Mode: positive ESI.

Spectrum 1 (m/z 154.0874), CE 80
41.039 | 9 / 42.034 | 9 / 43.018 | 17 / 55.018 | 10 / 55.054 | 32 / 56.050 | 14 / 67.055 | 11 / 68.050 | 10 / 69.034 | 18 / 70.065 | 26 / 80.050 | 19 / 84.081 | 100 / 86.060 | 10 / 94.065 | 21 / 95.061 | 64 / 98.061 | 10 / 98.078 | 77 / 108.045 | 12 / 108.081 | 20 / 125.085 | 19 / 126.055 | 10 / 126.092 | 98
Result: Composition C8H12NO2+; not identified further.
Peak assignments: 126.092 = C7H12NO+ loss of CO | 126.055 = C6H8NO2+ loss of C2H4 | 108.081 = C7H10N+ loss of CH2O2 | 108.045 = C6H6NO+ loss of C2H6O | 98.061 = C5H8NO+ loss of C3H4O | 94.065 = C6H8N+ loss of C2H4O2 | 86.060 = C4H8NO+ loss of C4H4O | 84.081 = C5H10N+ loss of C3H2O2 | 80.050 = C5H6N+ loss of C3H6O2 | 70.065 = C4H8N+ loss of C4H4O2 | 69.034 = C4H5O+ loss of C4H7NO | 68.050 = C4H6N+ loss of C4H6O2 | 67.055 = C5H7+ loss of C3H5NO2 | 56.050 = C3H6N+ loss of C5H6O2 | 55.054 = C4H7+ loss of C4H5NO2 | 55.018 = C3H3O+ loss of C5H9NO | 43.018 = C2H3O+ loss of C6H9NO | 42.034 = C2H4N+ loss of C6H8O2 | 41.039 = C3H5+ loss of C5H7NO2

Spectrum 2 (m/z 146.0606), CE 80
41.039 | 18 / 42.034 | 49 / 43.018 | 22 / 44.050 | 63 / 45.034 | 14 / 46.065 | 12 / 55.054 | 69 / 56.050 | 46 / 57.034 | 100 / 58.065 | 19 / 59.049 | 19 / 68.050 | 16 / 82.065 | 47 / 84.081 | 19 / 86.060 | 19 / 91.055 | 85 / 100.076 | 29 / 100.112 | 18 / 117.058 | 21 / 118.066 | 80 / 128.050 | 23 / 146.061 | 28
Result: Composition C9H8NO+; not identified further.
Peak assignments: 146.061 = C9H8NO+ (precursor) | 128.050 = C9H6N+ loss of H2O | 118.066 = C8H8N+ loss of CO | 117.058 = C8H7N+• | 91.055 = C7H7+ loss of C2HNO | 57.034 = C3H5O+ loss of C6H3N | 43.018 = C2H3O+ loss of C7H5N | 42.034 = C2H4N+ loss of C7H4O | 41.039 = C3H5+ loss of C6H3NO

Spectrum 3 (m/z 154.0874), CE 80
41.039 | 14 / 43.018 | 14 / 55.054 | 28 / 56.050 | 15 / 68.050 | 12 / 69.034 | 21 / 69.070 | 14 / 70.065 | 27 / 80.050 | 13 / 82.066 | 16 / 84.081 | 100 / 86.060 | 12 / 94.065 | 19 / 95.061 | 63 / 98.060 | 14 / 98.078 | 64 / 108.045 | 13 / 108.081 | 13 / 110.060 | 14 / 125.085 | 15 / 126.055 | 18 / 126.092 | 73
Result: Composition C8H12NO2+; not identified further.
Peak assignments: 126.092 = C7H12NO+ loss of CO | 126.055 = C6H8NO2+ loss of C2H4 | 110.060 = C6H8NO+ loss of C2H4O | 108.081 = C7H10N+ loss of CH2O2 | 108.045 = C6H6NO+ loss of C2H6O | 98.060 = C5H8NO+ loss of C3H4O | 94.065 = C6H8N+ loss of C2H4O2 | 86.060 = C4H8NO+ loss of C4H4O | 84.081 = C5H10N+ loss of C3H2O2 | 82.066 = C5H8N+ loss of C3H4O2 | 80.050 = C5H6N+ loss of C3H6O2 | 70.065 = C4H8N+ loss of C4H4O2 | 69.070 = C5H9+ loss of C3H3NO2 | 69.034 = C4H5O+ loss of C4H7NO | 68.050 = C4H6N+ loss of C4H6O2 | 56.050 = C3H6N+ loss of C5H6O2 | 55.054 = C4H7+ loss of C4H5NO2 | 43.018 = C2H3O+ loss of C6H9NO | 41.039 = C3H5+ loss of C5H7NO2

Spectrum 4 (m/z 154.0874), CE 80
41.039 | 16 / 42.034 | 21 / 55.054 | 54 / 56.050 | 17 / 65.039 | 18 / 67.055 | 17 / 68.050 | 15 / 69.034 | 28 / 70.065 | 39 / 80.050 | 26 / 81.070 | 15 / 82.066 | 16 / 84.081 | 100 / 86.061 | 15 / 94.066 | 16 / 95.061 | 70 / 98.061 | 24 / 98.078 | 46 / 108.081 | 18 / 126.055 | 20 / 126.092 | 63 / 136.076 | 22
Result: Composition C8H12NO2+; not identified further.
Peak assignments: 136.076 = C8H10NO+ loss of H2O | 126.092 = C7H12NO+ loss of CO | 126.055 = C6H8NO2+ loss of C2H4 | 108.081 = C7H10N+ loss of CH2O2 | 98.061 = C5H8NO+ loss of C3H4O | 94.066 = C6H8N+ loss of C2H4O2 | 86.061 = C4H8NO+ loss of C4H4O | 84.081 = C5H10N+ loss of C3H2O2 | 82.066 = C5H8N+ loss of C3H4O2 | 81.070 = C6H9+ loss of C2H3NO2 | 80.050 = C5H6N+ loss of C3H6O2 | 70.065 = C4H8N+ loss of C4H4O2 | 69.034 = C4H5O+ loss of C4H7NO | 68.050 = C4H6N+ loss of C4H6O2 | 67.055 = C5H7+ loss of C3H5NO2 | 65.039 = C5H5+ loss of C3H7NO2 | 56.050 = C3H6N+ loss of C5H6O2 | 55.054 = C4H7+ loss of C4H5NO2 | 42.034 = C2H4N+ loss of C6H8O2 | 41.039 = C3H5+ loss of C5H7NO2

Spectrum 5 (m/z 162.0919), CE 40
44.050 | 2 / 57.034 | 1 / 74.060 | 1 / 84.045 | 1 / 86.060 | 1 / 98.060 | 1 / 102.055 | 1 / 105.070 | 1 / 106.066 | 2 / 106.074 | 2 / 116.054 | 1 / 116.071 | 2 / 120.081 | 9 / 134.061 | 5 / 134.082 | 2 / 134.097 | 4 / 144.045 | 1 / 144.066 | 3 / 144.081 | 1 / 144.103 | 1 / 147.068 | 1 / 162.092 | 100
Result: Composition C10H12NO+; not identified further.
Peak assignments: 162.092 = C10H12NO+ (precursor) | 147.068 = C9H9NO+• | 144.081 = C10H10N+ loss of H2O | 134.097 = C9H12N+ loss of CO | 134.061 = C8H8NO+ loss of C2H4 | 120.081 = C8H10N+ loss of C2H2O | 106.066 = C7H8N+ loss of C3H4O | 105.070 = C8H9+ loss of C2H3NO | 98.060 = C5H8NO+ loss of C5H4 | 86.060 = C4H8NO+ loss of C6H4 | 84.045 = C4H6NO+ loss of C6H6 | 74.060 = C3H8NO+ loss of C7H4 | 57.034 = C3H5O+ loss of C7H7N | 44.050 = C2H6N+ loss of C8H6O

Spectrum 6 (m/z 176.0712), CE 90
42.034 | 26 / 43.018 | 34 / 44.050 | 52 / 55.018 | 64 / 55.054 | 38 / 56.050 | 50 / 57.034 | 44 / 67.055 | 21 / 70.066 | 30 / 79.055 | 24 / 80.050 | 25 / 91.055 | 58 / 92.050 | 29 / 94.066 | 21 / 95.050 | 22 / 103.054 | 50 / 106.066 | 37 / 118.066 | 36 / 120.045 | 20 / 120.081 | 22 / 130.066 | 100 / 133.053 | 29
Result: Ion C10H10NO2+, likely [M+H]+ of C10H9NO2; structure open.
Possible structures for C10H9NO2 [M+H]+ (probability): 8% 1-phenylpyrrole-2,5-diol, Oc1ccc(O)n1-c1ccccc1 | 3% 3-methyl-1H-quinoline-2,4-dione, CC1C(=O)Nc2ccccc2C1=O | 89% other
Peak assignments: 133.053 = C8H7NO+• | 130.066 = C9H8N+ loss of CH2O2 | 120.081 = C8H10N+ loss of C2O2 | 120.045 = C7H6NO+ loss of C3H4O | 118.066 = C8H8N+ loss of C2H2O2 | 106.066 = C7H8N+ loss of C3H2O2 | 103.054 = C8H7+ loss of C2H3NO2 | 95.050 = C6H7O+ loss of C4H3NO | 94.066 = C6H8N+ loss of C4H2O2 | 92.050 = C6H6N+ loss of C4H4O2 | 91.055 = C7H7+ loss of C3H3NO2 | 80.050 = C5H6N+ loss of C5H4O2 | 79.055 = C6H7+ loss of C4H3NO2 | 67.055 = C5H7+ loss of C5H3NO2 | 57.034 = C3H5O+ loss of C7H5NO | 56.050 = C3H6N+ loss of C7H4O2 | 55.054 = C4H7+ loss of C6H3NO2 | 55.018 = C3H3O+ loss of C7H7NO | 44.050 = C2H6N+ loss of C8H4O2 | 43.018 = C2H3O+ loss of C8H7NO | 42.034 = C2H4N+ loss of C8H6O2

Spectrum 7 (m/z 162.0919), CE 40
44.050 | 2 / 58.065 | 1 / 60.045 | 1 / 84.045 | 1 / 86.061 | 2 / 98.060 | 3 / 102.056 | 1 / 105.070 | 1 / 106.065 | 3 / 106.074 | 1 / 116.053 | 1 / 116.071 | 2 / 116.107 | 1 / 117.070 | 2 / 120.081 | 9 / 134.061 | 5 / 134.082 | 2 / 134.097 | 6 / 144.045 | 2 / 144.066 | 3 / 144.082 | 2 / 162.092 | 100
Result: Composition C10H12NO+; not identified further.
Peak assignments: 162.092 = C10H12NO+ (precursor) | 144.082 = C10H10N+ loss of H2O | 134.097 = C9H12N+ loss of CO | 134.061 = C8H8NO+ loss of C2H4 | 120.081 = C8H10N+ loss of C2H2O | 117.070 = C9H9+ loss of CH3NO | 106.065 = C7H8N+ loss of C3H4O | 105.070 = C8H9+ loss of C2H3NO | 98.060 = C5H8NO+ loss of C5H4 | 86.061 = C4H8NO+ loss of C6H4 | 84.045 = C4H6NO+ loss of C6H6 | 60.045 = C2H6NO+ loss of C8H6 | 58.065 = C3H8N+ loss of C7H4O | 44.050 = C2H6N+ loss of C8H6O

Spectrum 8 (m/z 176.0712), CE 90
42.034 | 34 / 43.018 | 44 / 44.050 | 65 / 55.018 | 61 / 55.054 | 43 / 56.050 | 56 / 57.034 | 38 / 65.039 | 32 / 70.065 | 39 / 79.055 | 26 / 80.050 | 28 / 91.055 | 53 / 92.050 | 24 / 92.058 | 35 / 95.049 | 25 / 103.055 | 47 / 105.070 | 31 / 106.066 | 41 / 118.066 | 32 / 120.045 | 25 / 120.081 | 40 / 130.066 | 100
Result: Ion C10H10NO2+, likely [M+H]+ of C10H9NO2; structure open.
Peak assignments: 130.066 = C9H8N+ loss of CH2O2 | 120.081 = C8H10N+ loss of C2O2 | 120.045 = C7H6NO+ loss of C3H4O | 118.066 = C8H8N+ loss of C2H2O2 | 106.066 = C7H8N+ loss of C3H2O2 | 105.070 = C8H9+ loss of C2HNO2 | 103.055 = C8H7+ loss of C2H3NO2 | 95.049 = C6H7O+ loss of C4H3NO | 92.050 = C6H6N+ loss of C4H4O2 | 91.055 = C7H7+ loss of C3H3NO2 | 80.050 = C5H6N+ loss of C5H4O2 | 79.055 = C6H7+ loss of C4H3NO2 | 65.039 = C5H5+ loss of C5H5NO2 | 57.034 = C3H5O+ loss of C7H5NO | 56.050 = C3H6N+ loss of C7H4O2 | 55.054 = C4H7+ loss of C6H3NO2 | 55.018 = C3H3O+ loss of C7H7NO | 44.050 = C2H6N+ loss of C8H4O2 | 43.018 = C2H3O+ loss of C8H7NO | 42.034 = C2H4N+ loss of C8H6O2

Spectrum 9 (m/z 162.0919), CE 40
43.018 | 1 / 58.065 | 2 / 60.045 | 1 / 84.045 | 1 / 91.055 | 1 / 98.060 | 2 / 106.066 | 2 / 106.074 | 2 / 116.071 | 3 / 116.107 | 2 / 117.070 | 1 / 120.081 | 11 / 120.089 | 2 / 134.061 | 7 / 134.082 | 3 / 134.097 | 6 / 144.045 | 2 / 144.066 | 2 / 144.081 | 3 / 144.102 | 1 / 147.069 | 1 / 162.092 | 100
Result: Composition C10H12NO+; not identified further.
Peak assignments: 162.092 = C10H12NO+ (precursor) | 147.069 = C9H9NO+• | 144.081 = C10H10N+ loss of H2O | 134.097 = C9H12N+ loss of CO | 134.061 = C8H8NO+ loss of C2H4 | 120.081 = C8H10N+ loss of C2H2O | 117.070 = C9H9+ loss of CH3NO | 106.066 = C7H8N+ loss of C3H4O | 98.060 = C5H8NO+ loss of C5H4 | 91.055 = C7H7+ loss of C3H5NO | 84.045 = C4H6NO+ loss of C6H6 | 60.045 = C2H6NO+ loss of C8H6 | 58.065 = C3H8N+ loss of C7H4O | 43.018 = C2H3O+ loss of C8H9N

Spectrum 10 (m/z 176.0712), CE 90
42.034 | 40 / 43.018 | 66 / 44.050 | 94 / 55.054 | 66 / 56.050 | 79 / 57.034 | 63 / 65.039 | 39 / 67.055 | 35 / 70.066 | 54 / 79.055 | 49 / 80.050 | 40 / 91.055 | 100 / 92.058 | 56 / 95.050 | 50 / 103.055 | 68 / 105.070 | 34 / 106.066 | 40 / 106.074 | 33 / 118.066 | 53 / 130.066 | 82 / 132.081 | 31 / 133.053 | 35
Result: Composition C10H10NO2+; not identified further.
Peak assignments: 133.053 = C8H7NO+• | 132.081 = C9H10N+ loss of CO2 | 130.066 = C9H8N+ loss of CH2O2 | 118.066 = C8H8N+ loss of C2H2O2 | 106.066 = C7H8N+ loss of C3H2O2 | 105.070 = C8H9+ loss of C2HNO2 | 103.055 = C8H7+ loss of C2H3NO2 | 95.050 = C6H7O+ loss of C4H3NO | 91.055 = C7H7+ loss of C3H3NO2 | 80.050 = C5H6N+ loss of C5H4O2 | 79.055 = C6H7+ loss of C4H3NO2 | 67.055 = C5H7+ loss of C5H3NO2 | 65.039 = C5H5+ loss of C5H5NO2 | 57.034 = C3H5O+ loss of C7H5NO | 56.050 = C3H6N+ loss of C7H4O2 | 55.054 = C4H7+ loss of C6H3NO2 | 44.050 = C2H6N+ loss of C8H4O2 | 43.018 = C2H3O+ loss of C8H7NO | 42.034 = C2H4N+ loss of C8H6O2

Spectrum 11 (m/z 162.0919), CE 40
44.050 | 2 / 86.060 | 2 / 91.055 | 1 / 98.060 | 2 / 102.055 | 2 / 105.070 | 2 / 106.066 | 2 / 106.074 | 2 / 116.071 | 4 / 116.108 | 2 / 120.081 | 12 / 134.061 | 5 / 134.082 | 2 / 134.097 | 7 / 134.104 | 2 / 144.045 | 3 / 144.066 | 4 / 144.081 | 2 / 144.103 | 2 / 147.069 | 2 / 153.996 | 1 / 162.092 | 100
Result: Composition C10H12NO+; not identified further.
Peak assignments: 162.092 = C10H12NO+ (precursor) | 147.069 = C9H9NO+• | 144.081 = C10H10N+ loss of H2O | 134.097 = C9H12N+ loss of CO | 134.061 = C8H8NO+ loss of C2H4 | 120.081 = C8H10N+ loss of C2H2O | 106.066 = C7H8N+ loss of C3H4O | 105.070 = C8H9+ loss of C2H3NO | 98.060 = C5H8NO+ loss of C5H4 | 91.055 = C7H7+ loss of C3H5NO | 86.060 = C4H8NO+ loss of C6H4 | 44.050 = C2H6N+ loss of C8H6O

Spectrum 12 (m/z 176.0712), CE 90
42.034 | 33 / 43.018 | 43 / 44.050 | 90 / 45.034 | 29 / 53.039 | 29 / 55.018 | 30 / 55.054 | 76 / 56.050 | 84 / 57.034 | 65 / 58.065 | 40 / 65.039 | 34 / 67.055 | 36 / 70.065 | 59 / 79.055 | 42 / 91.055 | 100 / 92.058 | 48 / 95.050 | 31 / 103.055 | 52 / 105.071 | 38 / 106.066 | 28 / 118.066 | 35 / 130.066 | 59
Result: Composition C10H10NO2+; not identified further.
Peak assignments: 130.066 = C9H8N+ loss of CH2O2 | 118.066 = C8H8N+ loss of C2H2O2 | 106.066 = C7H8N+ loss of C3H2O2 | 105.071 = C8H9+ loss of C2HNO2 | 103.055 = C8H7+ loss of C2H3NO2 | 95.050 = C6H7O+ loss of C4H3NO | 91.055 = C7H7+ loss of C3H3NO2 | 79.055 = C6H7+ loss of C4H3NO2 | 67.055 = C5H7+ loss of C5H3NO2 | 65.039 = C5H5+ loss of C5H5NO2 | 57.034 = C3H5O+ loss of C7H5NO | 56.050 = C3H6N+ loss of C7H4O2 | 55.054 = C4H7+ loss of C6H3NO2 | 55.018 = C3H3O+ loss of C7H7NO | 53.039 = C4H5+ loss of C6H5NO2 | 45.034 = C2H5O+ loss of C8H5NO | 44.050 = C2H6N+ loss of C8H4O2 | 43.018 = C2H3O+ loss of C8H7NO | 42.034 = C2H4N+ loss of C8H6O2

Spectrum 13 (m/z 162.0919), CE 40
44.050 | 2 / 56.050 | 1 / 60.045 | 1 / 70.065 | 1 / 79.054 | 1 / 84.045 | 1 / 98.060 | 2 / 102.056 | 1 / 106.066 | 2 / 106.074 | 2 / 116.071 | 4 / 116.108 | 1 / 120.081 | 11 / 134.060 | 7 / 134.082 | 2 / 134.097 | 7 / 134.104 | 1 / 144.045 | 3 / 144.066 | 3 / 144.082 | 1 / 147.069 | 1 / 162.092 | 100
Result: Composition C10H12NO+; not identified further.
Peak assignments: 162.092 = C10H12NO+ (precursor) | 144.082 = C10H10N+ loss of H2O | 134.097 = C9H12N+ loss of CO | 134.060 = C8H8NO+ loss of C2H4 | 120.081 = C8H10N+ loss of C2H2O | 106.066 = C7H8N+ loss of C3H4O | 98.060 = C5H8NO+ loss of C5H4 | 84.045 = C4H6NO+ loss of C6H6 | 79.054 = C6H7+ loss of C4H5NO | 70.065 = C4H8N+ loss of C6H4O | 60.045 = C2H6NO+ loss of C8H6 | 56.050 = C3H6N+ loss of C7H6O | 44.050 = C2H6N+ loss of C8H6O

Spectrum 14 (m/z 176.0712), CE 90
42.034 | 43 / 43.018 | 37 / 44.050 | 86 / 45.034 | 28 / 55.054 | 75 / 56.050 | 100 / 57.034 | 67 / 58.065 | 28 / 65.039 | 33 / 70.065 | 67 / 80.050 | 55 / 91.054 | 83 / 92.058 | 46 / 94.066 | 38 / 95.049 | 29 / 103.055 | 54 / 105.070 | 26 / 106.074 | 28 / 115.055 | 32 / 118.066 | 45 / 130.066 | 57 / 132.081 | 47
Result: Composition C10H10NO2+; not identified further.
Peak assignments: 132.081 = C9H10N+ loss of CO2 | 130.066 = C9H8N+ loss of CH2O2 | 118.066 = C8H8N+ loss of C2H2O2 | 115.055 = C9H7+ loss of CH3NO2 | 105.070 = C8H9+ loss of C2HNO2 | 103.055 = C8H7+ loss of C2H3NO2 | 95.049 = C6H7O+ loss of C4H3NO | 94.066 = C6H8N+ loss of C4H2O2 | 91.054 = C7H7+ loss of C3H3NO2 | 80.050 = C5H6N+ loss of C5H4O2 | 65.039 = C5H5+ loss of C5H5NO2 | 57.034 = C3H5O+ loss of C7H5NO | 56.050 = C3H6N+ loss of C7H4O2 | 55.054 = C4H7+ loss of C6H3NO2 | 45.034 = C2H5O+ loss of C8H5NO | 44.050 = C2H6N+ loss of C8H4O2 | 43.018 = C2H3O+ loss of C8H7NO | 42.034 = C2H4N+ loss of C8H6O2

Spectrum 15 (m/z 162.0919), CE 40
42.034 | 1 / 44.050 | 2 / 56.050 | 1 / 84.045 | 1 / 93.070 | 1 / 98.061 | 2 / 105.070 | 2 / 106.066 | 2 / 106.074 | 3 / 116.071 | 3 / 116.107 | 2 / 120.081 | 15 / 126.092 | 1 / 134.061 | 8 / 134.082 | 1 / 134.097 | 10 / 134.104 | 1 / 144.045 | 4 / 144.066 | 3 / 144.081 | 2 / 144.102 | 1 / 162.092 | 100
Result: Composition C10H12NO+; not identified further.
Peak assignments: 162.092 = C10H12NO+ (precursor) | 144.081 = C10H10N+ loss of H2O | 134.097 = C9H12N+ loss of CO | 134.061 = C8H8NO+ loss of C2H4 | 120.081 = C8H10N+ loss of C2H2O | 106.066 = C7H8N+ loss of C3H4O | 105.070 = C8H9+ loss of C2H3NO | 98.061 = C5H8NO+ loss of C5H4 | 93.070 = C7H9+ loss of C3H3NO | 84.045 = C4H6NO+ loss of C6H6 | 56.050 = C3H6N+ loss of C7H6O | 44.050 = C2H6N+ loss of C8H6O | 42.034 = C2H4N+ loss of C8H8O

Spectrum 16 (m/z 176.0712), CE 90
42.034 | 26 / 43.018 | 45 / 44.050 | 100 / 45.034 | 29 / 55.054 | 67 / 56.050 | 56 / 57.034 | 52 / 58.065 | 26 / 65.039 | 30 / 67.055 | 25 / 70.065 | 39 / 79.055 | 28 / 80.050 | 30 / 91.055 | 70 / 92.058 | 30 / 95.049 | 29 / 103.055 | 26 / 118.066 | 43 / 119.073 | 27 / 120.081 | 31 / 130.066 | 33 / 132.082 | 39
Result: Composition C10H10NO2+; not identified further.
Peak assignments: 132.082 = C9H10N+ loss of CO2 | 130.066 = C9H8N+ loss of CH2O2 | 120.081 = C8H10N+ loss of C2O2 | 119.073 = C8H9N+• | 118.066 = C8H8N+ loss of C2H2O2 | 103.055 = C8H7+ loss of C2H3NO2 | 95.049 = C6H7O+ loss of C4H3NO | 91.055 = C7H7+ loss of C3H3NO2 | 80.050 = C5H6N+ loss of C5H4O2 | 79.055 = C6H7+ loss of C4H3NO2 | 67.055 = C5H7+ loss of C5H3NO2 | 65.039 = C5H5+ loss of C5H5NO2 | 57.034 = C3H5O+ loss of C7H5NO | 56.050 = C3H6N+ loss of C7H4O2 | 55.054 = C4H7+ loss of C6H3NO2 | 45.034 = C2H5O+ loss of C8H5NO | 44.050 = C2H6N+ loss of C8H4O2 | 43.018 = C2H3O+ loss of C8H7NO | 42.034 = C2H4N+ loss of C8H6O2

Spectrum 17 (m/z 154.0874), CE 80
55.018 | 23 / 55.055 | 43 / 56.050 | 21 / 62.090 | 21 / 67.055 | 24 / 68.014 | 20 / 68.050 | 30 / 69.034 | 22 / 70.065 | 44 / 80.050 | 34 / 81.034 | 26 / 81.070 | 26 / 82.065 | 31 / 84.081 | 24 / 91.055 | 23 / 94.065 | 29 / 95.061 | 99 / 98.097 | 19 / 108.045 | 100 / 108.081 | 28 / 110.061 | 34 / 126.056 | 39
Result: Composition C8H12NO2+; not identified further.
Peak assignments: 126.056 = C6H8NO2+ loss of C2H4 | 110.061 = C6H8NO+ loss of C2H4O | 108.081 = C7H10N+ loss of CH2O2 | 108.045 = C6H6NO+ loss of C2H6O | 98.097 = C6H12N+ loss of C2O2 | 94.065 = C6H8N+ loss of C2H4O2 | 91.055 = C7H7+ loss of CH5NO2 | 84.081 = C5H10N+ loss of C3H2O2 | 82.065 = C5H8N+ loss of C3H4O2 | 81.070 = C6H9+ loss of C2H3NO2 | 81.034 = C5H5O+ loss of C3H7NO | 80.050 = C5H6N+ loss of C3H6O2 | 70.065 = C4H8N+ loss of C4H4O2 | 69.034 = C4H5O+ loss of C4H7NO | 68.050 = C4H6N+ loss of C4H6O2 | 68.014 = C3H2NO+ loss of C5H10O | 67.055 = C5H7+ loss of C3H5NO2 | 56.050 = C3H6N+ loss of C5H6O2 | 55.055 = C4H7+ loss of C4H5NO2 | 55.018 = C3H3O+ loss of C5H9NO

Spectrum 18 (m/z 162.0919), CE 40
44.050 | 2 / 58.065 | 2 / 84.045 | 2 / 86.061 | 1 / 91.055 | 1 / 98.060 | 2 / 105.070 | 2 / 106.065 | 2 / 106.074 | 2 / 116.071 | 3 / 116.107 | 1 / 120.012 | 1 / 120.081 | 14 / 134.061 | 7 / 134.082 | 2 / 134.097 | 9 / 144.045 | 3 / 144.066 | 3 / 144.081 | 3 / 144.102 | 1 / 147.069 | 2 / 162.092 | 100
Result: Composition C10H12NO+; not identified further.
Peak assignments: 162.092 = C10H12NO+ (precursor) | 147.069 = C9H9NO+• | 144.081 = C10H10N+ loss of H2O | 134.097 = C9H12N+ loss of CO | 134.061 = C8H8NO+ loss of C2H4 | 120.081 = C8H10N+ loss of C2H2O | 106.065 = C7H8N+ loss of C3H4O | 105.070 = C8H9+ loss of C2H3NO | 98.060 = C5H8NO+ loss of C5H4 | 91.055 = C7H7+ loss of C3H5NO | 86.061 = C4H8NO+ loss of C6H4 | 84.045 = C4H6NO+ loss of C6H6 | 58.065 = C3H8N+ loss of C7H4O | 44.050 = C2H6N+ loss of C8H6O

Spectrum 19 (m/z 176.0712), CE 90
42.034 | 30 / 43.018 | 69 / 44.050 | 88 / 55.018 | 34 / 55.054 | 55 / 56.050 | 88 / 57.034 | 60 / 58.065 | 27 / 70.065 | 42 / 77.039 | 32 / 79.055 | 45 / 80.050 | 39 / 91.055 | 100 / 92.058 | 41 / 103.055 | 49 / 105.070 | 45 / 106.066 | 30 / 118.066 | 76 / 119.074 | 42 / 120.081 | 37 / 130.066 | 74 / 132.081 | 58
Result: Composition C10H10NO2+; not identified further.
Peak assignments: 132.081 = C9H10N+ loss of CO2 | 130.066 = C9H8N+ loss of CH2O2 | 120.081 = C8H10N+ loss of C2O2 | 119.074 = C8H9N+• | 118.066 = C8H8N+ loss of C2H2O2 | 106.066 = C7H8N+ loss of C3H2O2 | 105.070 = C8H9+ loss of C2HNO2 | 103.055 = C8H7+ loss of C2H3NO2 | 91.055 = C7H7+ loss of C3H3NO2 | 80.050 = C5H6N+ loss of C5H4O2 | 79.055 = C6H7+ loss of C4H3NO2 | 77.039 = C6H5+ loss of C4H5NO2 | 57.034 = C3H5O+ loss of C7H5NO | 56.050 = C3H6N+ loss of C7H4O2 | 55.054 = C4H7+ loss of C6H3NO2 | 55.018 = C3H3O+ loss of C7H7NO | 44.050 = C2H6N+ loss of C8H4O2 | 43.018 = C2H3O+ loss of C8H7NO | 42.034 = C2H4N+ loss of C8H6O2

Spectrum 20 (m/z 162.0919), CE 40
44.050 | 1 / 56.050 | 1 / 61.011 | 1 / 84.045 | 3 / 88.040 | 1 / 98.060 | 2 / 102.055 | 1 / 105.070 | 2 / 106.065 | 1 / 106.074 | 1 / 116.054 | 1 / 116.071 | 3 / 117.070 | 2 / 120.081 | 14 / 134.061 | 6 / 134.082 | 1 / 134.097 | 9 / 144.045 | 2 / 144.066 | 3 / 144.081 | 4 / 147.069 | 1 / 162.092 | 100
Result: Composition C10H12NO+; not identified further.
Peak assignments: 162.092 = C10H12NO+ (precursor) | 144.081 = C10H10N+ loss of H2O | 134.097 = C9H12N+ loss of CO | 134.061 = C8H8NO+ loss of C2H4 | 120.081 = C8H10N+ loss of C2H2O | 117.070 = C9H9+ loss of CH3NO | 106.065 = C7H8N+ loss of C3H4O | 105.070 = C8H9+ loss of C2H3NO | 98.060 = C5H8NO+ loss of C5H4 | 84.045 = C4H6NO+ loss of C6H6 | 56.050 = C3H6N+ loss of C7H6O | 44.050 = C2H6N+ loss of C8H6O

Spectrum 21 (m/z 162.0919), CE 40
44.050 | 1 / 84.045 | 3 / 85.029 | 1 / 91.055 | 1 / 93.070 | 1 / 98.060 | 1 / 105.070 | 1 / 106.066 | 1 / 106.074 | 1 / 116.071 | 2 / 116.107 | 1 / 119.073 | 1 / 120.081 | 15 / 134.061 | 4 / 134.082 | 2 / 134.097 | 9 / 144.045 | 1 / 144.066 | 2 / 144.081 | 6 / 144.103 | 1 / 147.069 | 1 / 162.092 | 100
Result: Composition C10H12NO+; not identified further.
Peak assignments: 162.092 = C10H12NO+ (precursor) | 144.081 = C10H10N+ loss of H2O | 134.097 = C9H12N+ loss of CO | 134.061 = C8H8NO+ loss of C2H4 | 120.081 = C8H10N+ loss of C2H2O | 106.066 = C7H8N+ loss of C3H4O | 105.070 = C8H9+ loss of C2H3NO | 98.060 = C5H8NO+ loss of C5H4 | 93.070 = C7H9+ loss of C3H3NO | 91.055 = C7H7+ loss of C3H5NO | 84.045 = C4H6NO+ loss of C6H6 | 44.050 = C2H6N+ loss of C8H6O

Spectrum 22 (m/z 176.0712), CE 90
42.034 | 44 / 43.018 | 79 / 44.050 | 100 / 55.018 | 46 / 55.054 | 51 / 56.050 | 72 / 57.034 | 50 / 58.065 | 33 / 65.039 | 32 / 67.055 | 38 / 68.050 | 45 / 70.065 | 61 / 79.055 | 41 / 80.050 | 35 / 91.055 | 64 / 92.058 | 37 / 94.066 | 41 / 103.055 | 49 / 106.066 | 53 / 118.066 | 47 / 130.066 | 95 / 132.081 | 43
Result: Composition C10H10NO2+; not identified further.
Peak assignments: 132.081 = C9H10N+ loss of CO2 | 130.066 = C9H8N+ loss of CH2O2 | 118.066 = C8H8N+ loss of C2H2O2 | 106.066 = C7H8N+ loss of C3H2O2 | 103.055 = C8H7+ loss of C2H3NO2 | 94.066 = C6H8N+ loss of C4H2O2 | 91.055 = C7H7+ loss of C3H3NO2 | 80.050 = C5H6N+ loss of C5H4O2 | 79.055 = C6H7+ loss of C4H3NO2 | 68.050 = C4H6N+ loss of C6H4O2 | 67.055 = C5H7+ loss of C5H3NO2 | 65.039 = C5H5+ loss of C5H5NO2 | 57.034 = C3H5O+ loss of C7H5NO | 56.050 = C3H6N+ loss of C7H4O2 | 55.054 = C4H7+ loss of C6H3NO2 | 55.018 = C3H3O+ loss of C7H7NO | 44.050 = C2H6N+ loss of C8H4O2 | 43.018 = C2H3O+ loss of C8H7NO | 42.034 = C2H4N+ loss of C8H6O2

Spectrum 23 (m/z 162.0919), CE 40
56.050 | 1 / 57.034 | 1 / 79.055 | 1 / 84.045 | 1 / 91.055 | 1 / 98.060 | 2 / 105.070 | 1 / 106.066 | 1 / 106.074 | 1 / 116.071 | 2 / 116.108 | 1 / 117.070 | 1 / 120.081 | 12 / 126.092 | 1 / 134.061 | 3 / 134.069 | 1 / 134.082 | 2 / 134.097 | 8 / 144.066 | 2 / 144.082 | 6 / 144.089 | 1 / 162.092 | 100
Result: Composition C10H12NO+; not identified further.
Peak assignments: 162.092 = C10H12NO+ (precursor) | 144.082 = C10H10N+ loss of H2O | 134.097 = C9H12N+ loss of CO | 134.061 = C8H8NO+ loss of C2H4 | 120.081 = C8H10N+ loss of C2H2O | 117.070 = C9H9+ loss of CH3NO | 106.066 = C7H8N+ loss of C3H4O | 105.070 = C8H9+ loss of C2H3NO | 98.060 = C5H8NO+ loss of C5H4 | 91.055 = C7H7+ loss of C3H5NO | 84.045 = C4H6NO+ loss of C6H6 | 79.055 = C6H7+ loss of C4H5NO | 57.034 = C3H5O+ loss of C7H7N | 56.050 = C3H6N+ loss of C7H6O

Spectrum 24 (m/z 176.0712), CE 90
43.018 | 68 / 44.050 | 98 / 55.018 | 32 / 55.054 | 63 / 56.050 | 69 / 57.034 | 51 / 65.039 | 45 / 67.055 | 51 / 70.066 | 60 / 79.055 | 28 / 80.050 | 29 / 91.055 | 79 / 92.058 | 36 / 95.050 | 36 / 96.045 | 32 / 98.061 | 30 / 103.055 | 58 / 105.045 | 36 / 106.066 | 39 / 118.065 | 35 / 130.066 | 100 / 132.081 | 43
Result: Composition C10H10NO2+; not identified further.
Peak assignments: 132.081 = C9H10N+ loss of CO2 | 130.066 = C9H8N+ loss of CH2O2 | 118.065 = C8H8N+ loss of C2H2O2 | 106.066 = C7H8N+ loss of C3H2O2 | 103.055 = C8H7+ loss of C2H3NO2 | 96.045 = C5H6NO+ loss of C5H4O | 95.050 = C6H7O+ loss of C4H3NO | 91.055 = C7H7+ loss of C3H3NO2 | 80.050 = C5H6N+ loss of C5H4O2 | 79.055 = C6H7+ loss of C4H3NO2 | 67.055 = C5H7+ loss of C5H3NO2 | 65.039 = C5H5+ loss of C5H5NO2 | 57.034 = C3H5O+ loss of C7H5NO | 56.050 = C3H6N+ loss of C7H4O2 | 55.054 = C4H7+ loss of C6H3NO2 | 55.018 = C3H3O+ loss of C7H7NO | 44.050 = C2H6N+ loss of C8H4O2 | 43.018 = C2H3O+ loss of C8H7NO

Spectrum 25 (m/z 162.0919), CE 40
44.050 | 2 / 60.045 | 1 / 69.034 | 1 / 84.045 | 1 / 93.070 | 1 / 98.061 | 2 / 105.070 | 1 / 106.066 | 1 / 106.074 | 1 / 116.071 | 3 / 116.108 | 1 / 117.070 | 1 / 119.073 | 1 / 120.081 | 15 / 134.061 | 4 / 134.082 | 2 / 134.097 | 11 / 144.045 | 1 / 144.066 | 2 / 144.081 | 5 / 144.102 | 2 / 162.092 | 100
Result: Composition C10H12NO+; not identified further.
Peak assignments: 162.092 = C10H12NO+ (precursor) | 144.081 = C10H10N+ loss of H2O | 134.097 = C9H12N+ loss of CO | 134.061 = C8H8NO+ loss of C2H4 | 120.081 = C8H10N+ loss of C2H2O | 117.070 = C9H9+ loss of CH3NO | 106.066 = C7H8N+ loss of C3H4O | 105.070 = C8H9+ loss of C2H3NO | 98.061 = C5H8NO+ loss of C5H4 | 93.070 = C7H9+ loss of C3H3NO | 84.045 = C4H6NO+ loss of C6H6 | 69.034 = C4H5O+ loss of C6H7N | 60.045 = C2H6NO+ loss of C8H6 | 44.050 = C2H6N+ loss of C8H6O

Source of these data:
MS platform: Thermo Orbitrap Exploris 480
Preparation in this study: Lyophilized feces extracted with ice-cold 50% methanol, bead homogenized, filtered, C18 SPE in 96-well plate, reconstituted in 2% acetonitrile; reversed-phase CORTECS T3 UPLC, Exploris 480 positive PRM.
Material: feces
Extract: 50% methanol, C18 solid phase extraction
Clinical group: healthy control
Sample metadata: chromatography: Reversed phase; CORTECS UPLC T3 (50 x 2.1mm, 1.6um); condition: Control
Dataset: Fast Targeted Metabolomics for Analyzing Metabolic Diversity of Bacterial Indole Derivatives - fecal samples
